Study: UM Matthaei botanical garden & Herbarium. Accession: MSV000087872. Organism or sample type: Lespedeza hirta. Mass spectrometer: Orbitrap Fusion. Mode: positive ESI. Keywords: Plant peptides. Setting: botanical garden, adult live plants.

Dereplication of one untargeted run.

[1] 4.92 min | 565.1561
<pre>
295.0595 0.18 = C17H11O5+
307.0602 0.14 = C18H11O5+
325.0701 0.34 = C18H13O6+
337.0714 0.17 = C19H13O6+
349.0699 0.30
379.0811 0.80
391.0811 0.47
397.0926 0.20 = C21H17O8+
409.0918 1.00
427.1022 0.85 = C22H19O9+
433.0919 0.31 = C24H17O8+
439.1035 0.14 = C23H19O9+
457.1116 0.19 = C23H21O10+
463.1024 0.15 = C25H19O9+
469.1138 0.19 = C24H21O10+ (loss of C2H8O4)
475.1046 0.16 = C26H19O9+ (loss of H10O5)
481.1124 0.49 = C25H21O10+ (loss of CH8O4)
493.1115 0.24 = C26H21O10+ (loss of H8O4)
499.1227 0.33 = C25H23O11+ (loss of CH6O3)
511.1238 0.71 = C26H23O11+ (loss of 3 H2O)
529.1337 0.45 = C26H25O12+ (loss of 2 H2O)
547.1479 0.15
</pre>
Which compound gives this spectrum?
[M+H]+, C26H28O14, O=c1cc(-c2ccc(O)cc2)oc2c(C3OC(CO)C(O)C(O)C3O)c(O)c(C3OCC(O)C(O)C3O)c(O)c12, Isoschaftoside [level 2] The spectrum does not separate it from Schaftoside (O=c1cc(-c2ccc(O)cc2)oc2c(C3OCC(O)C(O)C3O)c(O)c(C3OC(CO)C(O)C(O)C3O)c(O)c12). Belongs to Phenylpropanoids and polyketides > Flavonoids.

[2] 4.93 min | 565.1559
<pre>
295.0602 0.22 = C17H11O5+
307.0606 0.20 = C18H11O5+
325.0705 0.40 = C18H13O6+
337.0689 0.20
349.0695 0.29
379.0808 0.77
391.0800 0.68
397.0901 0.26
409.0915 1.00
427.1022 0.97 = C22H19O9+
433.0913 0.42 = C24H17O8+
445.1022 0.18
451.1037 0.18 = C24H19O9+
463.1016 0.19 = C25H19O9+
469.1142 0.19 = C24H21O10+ (loss of C2H8O4)
475.1063 0.18
481.1117 0.55 = C25H21O10+ (loss of CH8O4)
493.1145 0.25 = C26H21O10+ (loss of H8O4)
499.1241 0.35 = C25H23O11+ (loss of CH6O3)
511.1235 0.79 = C26H23O11+ (loss of 3 H2O)
529.1335 0.36 = C26H25O12+ (loss of 2 H2O)
547.1440 0.19
</pre>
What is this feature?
Neutral formula C26H28O14 ([M+H]+); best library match Isoschaftoside, SMILES O=c1cc(-c2ccc(O)cc2)oc2c(C3OC(CO)C(O)C(O)C3O)c(O)c(C3OCC(O)C(O)C3O)c(O)c12. Ambiguous: Schaftoside (O=c1cc(-c2ccc(O)cc2)oc2c(C3OCC(O)C(O)C3O)c(O)c(C3OC(CO)C(O)C(O)C3O)c(O)c12) fits too. (Phenylpropanoids and polyketides / Flavonoids)

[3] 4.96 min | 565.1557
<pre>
295.0594 0.25 = C17H11O5+
325.0704 0.40 = C18H13O6+
337.0699 0.24 = C19H13O6+
349.0705 0.32
379.0810 0.77
391.0813 0.50
397.0910 0.25 = C21H17O8+
409.0917 1.00
421.0907 0.16 = C23H17O8+
427.1025 0.98 = C22H19O9+
433.0913 0.32 = C24H17O8+
451.1023 0.21 = C24H19O9+
457.1056 0.23
463.1021 0.17 = C25H19O9+
469.1124 0.22 = C24H21O10+ (loss of C2H8O4)
475.1062 0.15
481.1131 0.46 = C25H21O10+ (loss of CH8O4)
493.1154 0.25 = C26H21O10+ (loss of H8O4)
499.1225 0.34 = C25H23O11+ (loss of CH6O3)
511.1236 0.91 = C26H23O11+ (loss of 3 H2O)
529.1339 0.44 = C26H25O12+ (loss of 2 H2O)
547.1404 0.19
</pre>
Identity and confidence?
C26H28O14, seen as [M+H]+. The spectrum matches Isoschaftoside, O=c1cc(-c2ccc(O)cc2)oc2c(C3OC(CO)C(O)C(O)C3O)c(O)c(C3OCC(O)C(O)C3O)c(O)c12 (MSI level 2). Ambiguous: Schaftoside (O=c1cc(-c2ccc(O)cc2)oc2c(C3OCC(O)C(O)C3O)c(O)c(C3OC(CO)C(O)C(O)C3O)c(O)c12) fits too.

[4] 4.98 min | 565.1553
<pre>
295.0596 0.21 = C17H11O5+
307.0587 0.19
325.0696 0.36
349.0702 0.27
379.0803 0.60
391.0808 0.58
397.0930 0.29 = C21H17O8+
403.0803 0.17 = C23H15O7+
409.0917 0.86
421.0922 0.17 = C23H17O8+
427.1026 1.00 = C22H19O9+
433.0908 0.32 = C24H17O8+
445.0924 0.19 = C25H17O8+
451.1032 0.22 = C24H19O9+
463.1016 0.18 = C25H19O9+
469.1132 0.20 = C24H21O10+ (loss of C2H8O4)
481.1119 0.51 = C25H21O10+ (loss of CH8O4)
493.1136 0.30 = C26H21O10+ (loss of H8O4)
499.1231 0.35 = C25H23O11+ (loss of CH6O3)
511.1230 0.90 = C26H23O11+ (loss of 3 H2O)
529.1346 0.47 = C26H25O12+ (loss of 2 H2O)
547.1441 0.21
</pre>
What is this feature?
[M+H]+, C26H28O14, O1C(CO)C(O)C(O)C(O)C1c1c(O)c(C2OCC(O)C(O)C2O)c(O)c2c(=O)cc(-c3ccc(O)cc3)oc12, Isoschaftoside [level 2] Ambiguous: Schaftoside (O=c1cc(-c2ccc(O)cc2)oc2c(C3OCC(O)C(O)C3O)c(O)c(C3OC(CO)C(O)C(O)C3O)c(O)c12) fits too.

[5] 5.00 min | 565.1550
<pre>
295.0610 0.18 = C17H11O5+
307.0609 0.16 = C18H11O5+
325.0715 0.37 = C18H13O6+
337.0704 0.18 = C19H13O6+
349.0699 0.28
361.0710 0.15
379.0813 0.71
391.0815 0.50
397.0932 0.28 = C21H17O8+
409.0914 1.00
427.1024 0.91 = C22H19O9+
433.0918 0.37 = C24H17O8+
451.1034 0.17 = C24H19O9+
457.1118 0.19 = C23H21O10+
463.1034 0.16 = C25H19O9+
469.1161 0.19
481.1139 0.46 = C25H21O10+ (loss of CH8O4)
493.1130 0.23 = C26H21O10+ (loss of H8O4)
499.1254 0.31 = C25H23O11+ (loss of CH6O3)
511.1232 0.77 = C26H23O11+ (loss of 3 H2O)
529.1342 0.35 = C26H25O12+ (loss of 2 H2O)
547.1444 0.21
</pre>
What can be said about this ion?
C26H28O14, seen as [M+H]+. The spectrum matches Isoschaftoside, O=c1cc(-c2ccc(O)cc2)oc2c(C3OC(CO)C(O)C(O)C3O)c(O)c(C3OCC(O)C(O)C3O)c(O)c12 (MSI level 2). The spectrum does not separate it from Schaftoside (O=c1cc(-c2ccc(O)cc2)oc2c(C3OCC(O)C(O)C3O)c(O)c(C3OC(CO)C(O)C(O)C3O)c(O)c12). Class: Phenylpropanoids and polyketides > Flavonoids.

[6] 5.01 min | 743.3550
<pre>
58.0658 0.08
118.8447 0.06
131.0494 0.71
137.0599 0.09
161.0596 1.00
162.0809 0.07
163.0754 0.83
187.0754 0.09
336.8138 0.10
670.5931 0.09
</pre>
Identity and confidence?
Unassigned.

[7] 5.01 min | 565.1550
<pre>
295.0599 0.21 = C17H11O5+
325.0701 0.39 = C18H13O6+
337.0710 0.19 = C19H13O6+
349.0696 0.32
355.0811 0.16 = C19H15O7+
379.0809 0.73
391.0811 0.60
397.0915 0.30 = C21H17O8+
403.0812 0.18 = C23H15O7+
409.0921 0.99
421.0909 0.19 = C23H17O8+
427.1021 1.00 = C22H19O9+
433.0909 0.44 = C24H17O8+
457.1150 0.21
469.1133 0.23 = C24H21O10+ (loss of C2H8O4)
475.1065 0.19
481.1127 0.57 = C25H21O10+ (loss of CH8O4)
493.1120 0.29 = C26H21O10+ (loss of H8O4)
499.1240 0.38 = C25H23O11+ (loss of CH6O3)
511.1235 0.82 = C26H23O11+ (loss of 3 H2O)
529.1332 0.36 = C26H25O12+ (loss of 2 H2O)
547.1428 0.24
</pre>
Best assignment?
[M+H]+ of Isoschaftoside (C26H28O14); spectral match. OCC1OC(c2c(O)c(C3OCC(O)C(O)C3O)c(O)c3c(=O)cc(-c4ccc(O)cc4)oc23)C(O)C(O)C1O

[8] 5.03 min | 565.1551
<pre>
295.0603 0.16 = C17H11O5+
325.0704 0.40 = C18H13O6+
337.0706 0.20 = C19H13O6+
349.0706 0.37
379.0812 0.84
391.0816 0.67
397.0912 0.30 = C21H17O8+
409.0916 0.99
427.1024 1.00 = C22H19O9+
433.0915 0.38 = C24H17O8+
445.1000 0.19
451.1014 0.21 = C24H19O9+
457.1103 0.19
463.1022 0.16 = C25H19O9+
469.1156 0.22
475.1074 0.16 = C19H23O14+ (loss of C7H6)
481.1130 0.52 = C25H21O10+ (loss of CH8O4)
493.1106 0.35
499.1238 0.43 = C25H23O11+ (loss of CH6O3)
511.1242 0.91 = C26H23O11+ (loss of 3 H2O)
529.1332 0.51 = C26H25O12+ (loss of 2 H2O)
547.1410 0.20
</pre>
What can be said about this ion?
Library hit: Isoschaftoside; C26H28O14; [M+H]+; Oc1ccc(-c2cc(=O)c3c(O)c(C4OCC(O)C(O)C4O)c(O)c(C4OC(CO)C(O)C(O)C4O)c3o2)cc1. Could also be Schaftoside (O=c1cc(-c2ccc(O)cc2)oc2c(C3OCC(O)C(O)C3O)c(O)c(C3OC(CO)C(O)C(O)C3O)c(O)c12).

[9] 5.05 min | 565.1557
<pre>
295.0594 0.17 = C17H11O5+
325.0700 0.45 = C18H13O6+
337.0710 0.20 = C19H13O6+
349.0704 0.28
379.0808 0.76
391.0809 0.56
397.0911 0.20 = C21H17O8+
403.0800 0.18
409.0917 1.00
427.1024 0.92 = C22H19O9+
433.0915 0.34 = C24H17O8+
451.1037 0.22 = C24H19O9+
457.1079 0.20
463.1010 0.16 = C25H19O9+
469.1116 0.26 = C24H21O10+ (loss of C2H8O4)
475.1075 0.15 = C19H23O14+ (loss of C7H6)
481.1133 0.50 = C25H21O10+ (loss of CH8O4)
493.1120 0.28 = C26H21O10+ (loss of H8O4)
499.1229 0.37 = C25H23O11+ (loss of CH6O3)
511.1234 0.80 = C26H23O11+ (loss of 3 H2O)
529.1338 0.43 = C26H25O12+ (loss of 2 H2O)
547.1440 0.17
</pre>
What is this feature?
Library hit: Isoschaftoside; C26H28O14; [M+H]+; O=c1cc(-c2ccc(O)cc2)oc2c(C3OC(CO)C(O)C(O)C3O)c(O)c(C3OCC(O)C(O)C3O)c(O)c12. Alternative with the same formula: Schaftoside (O=c1cc(-c2ccc(O)cc2)oc2c(C3OCC(O)C(O)C3O)c(O)c(C3OC(CO)C(O)C(O)C3O)c(O)c12). Compound class: Phenylpropanoids and polyketides / Flavonoids.

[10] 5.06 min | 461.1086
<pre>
58.0659 0.03
204.1260 0.03
295.0594 0.18 = C17H11O5+
307.0605 0.06 = C18H11O5+
323.0546 0.13 = C18H11O6+
325.0698 0.08 = C18H13O6+
329.0670 0.04
333.0779 0.02
337.0701 0.02
341.0656 0.49 = C18H13O7+
349.0700 0.09 = C20H13O6+
353.0655 0.30 = C19H13O7+
361.0704 0.22 = C21H13O6+
371.0762 0.17 = C19H15O8+ (loss of C3H6O3)
377.0650 0.07 = C21H13O7+ (loss of CH8O4)
379.0811 0.56 = C21H15O7+ (loss of CH6O4)
389.0661 0.06 = C22H13O7+ (loss of H8O4)
395.0759 1.00 = C21H15O8+ (loss of CH6O3)
407.0761 0.37 = C22H15O8+ (loss of 3 H2O)
425.0865 0.99 = C22H17O9+ (loss of 2 H2O)
443.0968 0.16 = C22H19O10+ (loss of H2O)
461.1126 0.09 = C22H21O11+ (precursor)
</pre>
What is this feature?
C22H21O11+; most likely C22H20O11 as [M+H]+. No structure assigned. Estimated probability 0.96.

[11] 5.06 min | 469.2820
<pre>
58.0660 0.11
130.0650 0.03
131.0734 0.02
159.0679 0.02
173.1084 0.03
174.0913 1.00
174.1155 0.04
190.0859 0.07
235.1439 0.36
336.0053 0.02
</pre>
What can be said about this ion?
Not annotated.

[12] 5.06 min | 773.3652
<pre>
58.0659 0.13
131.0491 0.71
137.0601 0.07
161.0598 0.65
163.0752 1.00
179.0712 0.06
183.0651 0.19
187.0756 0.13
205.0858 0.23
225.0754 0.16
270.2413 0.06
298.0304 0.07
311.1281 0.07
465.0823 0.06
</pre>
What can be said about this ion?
No annotation.

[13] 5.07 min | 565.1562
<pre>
295.0588 0.21
307.0589 0.16
325.0701 0.38 = C18H13O6+
337.0713 0.18 = C19H13O6+
349.0717 0.34
379.0809 0.77
391.0808 0.48
397.0917 0.30 = C21H17O8+
409.0912 1.00
427.1030 0.99 = C22H19O9+
433.0927 0.41 = C24H17O8+
445.0975 0.16 = C18H21O13+
451.1026 0.18 = C24H19O9+
457.1099 0.27
463.1028 0.19 = C25H19O9+
469.1143 0.23 = C24H21O10+ (loss of C2H8O4)
481.1133 0.56 = C25H21O10+ (loss of CH8O4)
493.1129 0.29 = C26H21O10+ (loss of H8O4)
499.1239 0.30 = C25H23O11+ (loss of CH6O3)
511.1228 0.82 = C26H23O11+ (loss of 3 H2O)
529.1343 0.47 = C26H25O12+ (loss of 2 H2O)
547.1431 0.16
</pre>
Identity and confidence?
[M+H]+ of Isoschaftoside (C26H28O14); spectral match. O=c1cc(-c2ccc(O)cc2)oc2c(C3OC(CO)C(O)C(O)C3O)c(O)c(C3OCC(O)C(O)C3O)c(O)c12 The spectrum does not separate it from Schaftoside (O=c1cc(-c2ccc(O)cc2)oc2c(C3OCC(O)C(O)C3O)c(O)c(C3OC(CO)C(O)C(O)C3O)c(O)c12).

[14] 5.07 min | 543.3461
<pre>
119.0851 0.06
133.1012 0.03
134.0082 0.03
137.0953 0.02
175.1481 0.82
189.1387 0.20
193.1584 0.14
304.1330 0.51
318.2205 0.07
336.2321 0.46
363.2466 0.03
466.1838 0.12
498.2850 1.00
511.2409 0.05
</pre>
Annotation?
Unassigned.

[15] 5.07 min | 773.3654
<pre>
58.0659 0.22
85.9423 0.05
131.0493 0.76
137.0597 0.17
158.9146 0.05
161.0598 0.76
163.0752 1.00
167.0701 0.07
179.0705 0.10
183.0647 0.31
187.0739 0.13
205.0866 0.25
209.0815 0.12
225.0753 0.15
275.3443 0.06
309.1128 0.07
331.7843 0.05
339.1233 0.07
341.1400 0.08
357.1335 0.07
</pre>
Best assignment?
No annotation.

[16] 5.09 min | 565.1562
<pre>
295.0608 0.21 = C17H11O5+
307.0601 0.15 = C18H11O5+
325.0705 0.36 = C18H13O6+
337.0723 0.17 = C19H13O6+
349.0682 0.30
379.0810 0.70
391.0809 0.48
397.0931 0.23 = C21H17O8+
403.0821 0.16 = C23H15O7+
409.0917 1.00
427.1023 0.97 = C22H19O9+
433.0915 0.35 = C24H17O8+
445.1002 0.15
457.1094 0.22
463.1009 0.19
469.1136 0.24 = C24H21O10+ (loss of C2H8O4)
481.1131 0.51 = C25H21O10+ (loss of CH8O4)
493.1107 0.26
499.1235 0.31 = C25H23O11+ (loss of CH6O3)
511.1234 0.71 = C26H23O11+ (loss of 3 H2O)
529.1326 0.43 = C26H25O12+ (loss of 2 H2O)
547.1458 0.17
</pre>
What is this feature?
Putatively Isoschaftoside (C26H28O14, [M+H]+): O=c1cc(-c2ccc(O)cc2)oc2c(C3OC(CO)C(O)C(O)C3O)c(O)c(C3OCC(O)C(O)C3O)c(O)c12 Ambiguous: Schaftoside (O=c1cc(-c2ccc(O)cc2)oc2c(C3OCC(O)C(O)C3O)c(O)c(C3OC(CO)C(O)C(O)C3O)c(O)c12) fits too. Belongs to Flavonoids.

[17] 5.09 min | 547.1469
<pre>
131.0490 0.29 = C9H7O+
161.0594 0.34 = C10H9O2+
163.0753 0.49 = C10H11O2+
295.0590 0.16
307.0606 0.29 = C18H11O5+
325.0690 0.15
337.0709 0.17 = C19H13O6+
349.0719 0.25 = C20H13O6+
361.0712 0.16
379.0814 0.44 = C21H15O7+
391.0811 0.76
407.0761 0.14
409.0915 0.74 = C22H17O8+
421.0916 0.19 = C23H17O8+
427.1040 0.26 = C22H19O9+
439.1044 0.17 = C23H19O9+
463.1030 0.31 = C25H19O9+ (loss of CH8O4)
475.1022 0.30 = C26H19O9+ (loss of H8O4)
481.1124 1.00 = C25H21O10+ (loss of CH6O3)
493.1119 0.79 = C26H21O10+ (loss of 3 H2O)
511.1233 0.79 = C26H23O11+ (loss of 2 H2O)
529.1336 0.28 = C26H25O12+ (loss of H2O)
</pre>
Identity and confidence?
C26H27O13+; most likely C26H26O13 as [M+H]+. No structure assigned. Estimated probability 0.90.
Possible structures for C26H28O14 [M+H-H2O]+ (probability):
  9% Schaftoside, O=c1cc(-c2ccc(O)cc2)oc2c(C3OCC(O)C(O)C3O)c(O)c(C3OC(CO)C(O)C(O)C3O)c(O)c12
  4% Isoschaftoside, O=c1cc(-c2ccc(O)cc2)oc2c(C3OC(CO)C(O)C(O)C3O)c(O)c(C3OCC(O)C(O)C3O)c(O)c12
  87% none of these

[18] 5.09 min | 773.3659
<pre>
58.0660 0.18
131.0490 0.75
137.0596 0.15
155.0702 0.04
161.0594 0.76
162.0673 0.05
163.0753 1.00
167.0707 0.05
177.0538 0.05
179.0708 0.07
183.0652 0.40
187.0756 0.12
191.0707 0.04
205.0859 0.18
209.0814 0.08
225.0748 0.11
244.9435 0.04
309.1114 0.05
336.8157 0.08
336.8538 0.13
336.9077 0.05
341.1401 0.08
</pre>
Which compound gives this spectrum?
Unknown.

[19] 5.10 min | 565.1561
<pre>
295.0606 0.23 = C17H11O5+
325.0701 0.39 = C18H13O6+
337.0709 0.13 = C19H13O6+
349.0710 0.32
379.0812 0.60
391.0800 0.49
397.0923 0.21 = C21H17O8+
403.0800 0.17
409.0915 0.94
427.1024 1.00 = C22H19O9+
433.0914 0.35 = C24H17O8+
445.0969 0.14 = C18H21O13+
457.1057 0.15
463.1005 0.14
469.1123 0.25 = C24H21O10+ (loss of C2H8O4)
475.1008 0.17
481.1123 0.47 = C25H21O10+ (loss of CH8O4)
493.1115 0.25 = C26H21O10+ (loss of H8O4)
499.1219 0.31
511.1239 0.66 = C26H23O11+ (loss of 3 H2O)
529.1315 0.44
547.1440 0.20
</pre>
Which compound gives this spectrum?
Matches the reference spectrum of Isoschaftoside. Formula C26H28O14, ion [M+H]+, structure O=c1cc(-c2ccc(O)cc2)oc2c(C3OC(CO)C(O)C(O)C3O)c(O)c(C3OCC(O)C(O)C3O)c(O)c12. Ambiguous: Schaftoside (O=c1cc(-c2ccc(O)cc2)oc2c(C3OCC(O)C(O)C3O)c(O)c(C3OC(CO)C(O)C(O)C3O)c(O)c12) fits too.

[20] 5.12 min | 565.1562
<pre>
295.0603 0.18 = C17H11O5+
325.0714 0.30 = C18H13O6+
337.0705 0.24 = C19H13O6+
349.0698 0.32
379.0808 0.69
391.0806 0.50
397.0927 0.20 = C21H17O8+
409.0917 1.00
421.0919 0.17 = C23H17O8+
427.1023 0.87 = C22H19O9+
433.0902 0.30
445.1005 0.17
451.1000 0.17
457.1113 0.20
463.1008 0.16
469.1130 0.19 = C24H21O10+ (loss of C2H8O4)
481.1135 0.51 = C25H21O10+ (loss of CH8O4)
493.1105 0.23
499.1232 0.32 = C25H23O11+ (loss of CH6O3)
511.1236 0.76 = C26H23O11+ (loss of 3 H2O)
529.1333 0.38 = C26H25O12+ (loss of 2 H2O)
547.1450 0.18
</pre>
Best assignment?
C26H28O14, seen as [M+H]+. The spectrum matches Isoschaftoside, c1(-c2ccc(O)cc2)cc(=O)c2c(O)c(C3OCC(O)C(O)C3O)c(O)c(C3OC(CO)C(O)C(O)C3O)c2o1 (MSI level 2). Ambiguous: Schaftoside (O=c1cc(-c2ccc(O)cc2)oc2c(C3OCC(O)C(O)C3O)c(O)c(C3OC(CO)C(O)C(O)C3O)c(O)c12) fits too. Compound class: Phenylpropanoids and polyketides / Flavonoids.

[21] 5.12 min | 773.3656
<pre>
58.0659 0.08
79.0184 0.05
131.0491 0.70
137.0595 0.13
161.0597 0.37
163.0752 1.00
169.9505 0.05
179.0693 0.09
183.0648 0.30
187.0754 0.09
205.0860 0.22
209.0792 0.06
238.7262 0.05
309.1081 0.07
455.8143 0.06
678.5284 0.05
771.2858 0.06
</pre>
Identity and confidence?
Unassigned.

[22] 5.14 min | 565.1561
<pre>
307.0584 0.15
325.0699 0.38 = C18H13O6+
337.0696 0.20
349.0695 0.31
379.0806 0.78
391.0812 0.57
397.0917 0.24 = C21H17O8+
409.0916 0.94
421.0909 0.16 = C23H17O8+
427.1019 1.00 = C22H19O9+
433.0924 0.37 = C24H17O8+
445.1010 0.15
451.1022 0.28 = C24H19O9+
457.1089 0.23
469.1156 0.21
475.1083 0.15 = C19H23O14+ (loss of C7H6)
481.1115 0.54
493.1137 0.25 = C26H21O10+ (loss of H8O4)
499.1226 0.43 = C25H23O11+ (loss of CH6O3)
511.1231 0.75 = C26H23O11+ (loss of 3 H2O)
529.1328 0.46 = C26H25O12+ (loss of 2 H2O)
547.1436 0.17
</pre>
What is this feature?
[M+H]+, C26H28O14, O=c1cc(-c2ccc(O)cc2)oc2c(C3OC(CO)C(O)C(O)C3O)c(O)c(C3OCC(O)C(O)C3O)c(O)c12, Isoschaftoside [level 2] Ambiguous: Schaftoside (O=c1cc(-c2ccc(O)cc2)oc2c(C3OCC(O)C(O)C3O)c(O)c(C3OC(CO)C(O)C(O)C3O)c(O)c12) fits too.

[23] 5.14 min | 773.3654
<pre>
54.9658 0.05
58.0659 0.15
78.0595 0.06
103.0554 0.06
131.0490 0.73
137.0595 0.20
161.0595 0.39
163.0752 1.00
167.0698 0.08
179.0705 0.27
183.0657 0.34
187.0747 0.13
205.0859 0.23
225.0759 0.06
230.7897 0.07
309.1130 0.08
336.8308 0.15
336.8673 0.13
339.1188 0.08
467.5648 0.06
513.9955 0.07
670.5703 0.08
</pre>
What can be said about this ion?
Unknown.

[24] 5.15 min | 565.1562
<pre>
295.0602 0.17 = C17H11O5+
325.0704 0.33 = C18H13O6+
337.0702 0.15 = C19H13O6+
349.0708 0.31
379.0808 0.83
391.0817 0.64
397.0907 0.33 = C21H17O8+
409.0916 1.00
421.0927 0.22 = C23H17O8+
427.1022 0.96 = C22H19O9+
433.0901 0.36
451.1012 0.21 = C24H19O9+
457.1145 0.28
463.1030 0.17 = C25H19O9+
469.1130 0.20 = C24H21O10+ (loss of C2H8O4)
475.1091 0.19 = C19H23O14+ (loss of C7H6)
481.1114 0.50
493.1127 0.26 = C26H21O10+ (loss of H8O4)
499.1250 0.33 = C25H23O11+ (loss of CH6O3)
511.1243 0.81 = C26H23O11+ (loss of 3 H2O)
529.1342 0.39 = C26H25O12+ (loss of 2 H2O)
547.1432 0.22
</pre>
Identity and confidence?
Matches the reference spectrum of Isoschaftoside. Formula C26H28O14, ion [M+H]+, structure O=c1cc(-c2ccc(O)cc2)oc2c(C3OC(CO)C(O)C(O)C3O)c(O)c(C3OCC(O)C(O)C3O)c(O)c12. Could also be Schaftoside (O=c1cc(-c2ccc(O)cc2)oc2c(C3OCC(O)C(O)C3O)c(O)c(C3OC(CO)C(O)C(O)C3O)c(O)c12). Belongs to Phenylpropanoids and polyketides / Flavonoids.

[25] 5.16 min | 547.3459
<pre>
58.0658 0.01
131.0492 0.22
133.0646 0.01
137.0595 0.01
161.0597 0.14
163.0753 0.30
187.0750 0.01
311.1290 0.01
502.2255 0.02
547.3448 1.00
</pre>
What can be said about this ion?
Unassigned.
